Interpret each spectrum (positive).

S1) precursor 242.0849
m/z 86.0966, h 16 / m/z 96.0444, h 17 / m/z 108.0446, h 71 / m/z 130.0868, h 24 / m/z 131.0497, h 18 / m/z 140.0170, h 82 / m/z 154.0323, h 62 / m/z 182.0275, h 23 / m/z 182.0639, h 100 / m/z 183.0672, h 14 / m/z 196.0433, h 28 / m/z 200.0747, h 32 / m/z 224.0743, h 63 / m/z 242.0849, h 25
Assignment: Ion C11H16NO3S+, likely [M+H]+ of C11H15NO3S; structure open. (p = 0.97). It comes off at 2.3 min.
Structure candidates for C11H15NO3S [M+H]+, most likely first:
- CC(=O)Nc1ccc(O)c(SCCCO)c1 (in silico) (18%)
- something else (82%)
Peaks:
- 86.0966: C5H12N+
- 96.0444: C5H6NO+
- 108.0446: C6H6NO+
- 130.0868: C6H12NO2+
- 131.0497: C9H7O+
- 140.0170: C6H6NOS+
- 154.0323: C7H8NOS+ loss of C4H8O2
- 182.0275: C8H8NO2S+ loss of C3H8O
- 182.0639: C9H12NOS+ loss of C2H4O2
- 196.0433: C9H10NO2S+ loss of C2H6O
- 200.0747: C9H14NO2S+ loss of C2H2O
- 224.0743: C11H14NO2S+ loss of H2O
- 242.0849: C11H16NO3S+ (precursor)

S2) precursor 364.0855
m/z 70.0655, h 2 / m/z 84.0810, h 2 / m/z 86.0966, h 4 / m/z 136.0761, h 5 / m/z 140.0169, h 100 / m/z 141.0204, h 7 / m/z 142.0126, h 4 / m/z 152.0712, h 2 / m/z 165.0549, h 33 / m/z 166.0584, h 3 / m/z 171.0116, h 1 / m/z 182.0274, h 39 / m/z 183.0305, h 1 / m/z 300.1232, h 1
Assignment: Ion C17H18NO6S+, likely [M+H]+ of C17H17NO6S; structure open. (p = 0.96). It comes off at 2.3 min.
Peaks:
- 86.0966: C5H12N+
- 136.0761: C8H10NO+
- 140.0169: C6H6NOS+
- 165.0549: C9H9O3+
- 182.0274: C8H8NO2S+

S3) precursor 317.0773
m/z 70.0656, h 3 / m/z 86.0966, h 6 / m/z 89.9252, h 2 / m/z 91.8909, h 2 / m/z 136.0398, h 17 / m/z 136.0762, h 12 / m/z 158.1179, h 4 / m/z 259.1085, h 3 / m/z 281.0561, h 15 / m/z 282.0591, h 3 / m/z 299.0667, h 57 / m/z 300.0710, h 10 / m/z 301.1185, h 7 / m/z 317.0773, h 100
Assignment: Ion C15H13N2O6+, likely [M+H]+ of C15H12N2O6; structure open. Class: Benzene and substituted derivatives. (p = 0.95). It comes off at 2.3 min.
Peaks:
- 136.0398: C7H6NO2+
- 281.0561: C15H9N2O4+ loss of 2 H2O
- 299.0667: C15H11N2O5+ loss of H2O
- 317.0773: C15H13N2O6+ (precursor)

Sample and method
Organism or sample type: Homo sapiens
Mass spectrometer: Q Exactive
Preparation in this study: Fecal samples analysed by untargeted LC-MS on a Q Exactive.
Run details: material: feces; clinical group: inflammatory bowel disease
Data set: IBD Stool Samples Metabolomics
Accession: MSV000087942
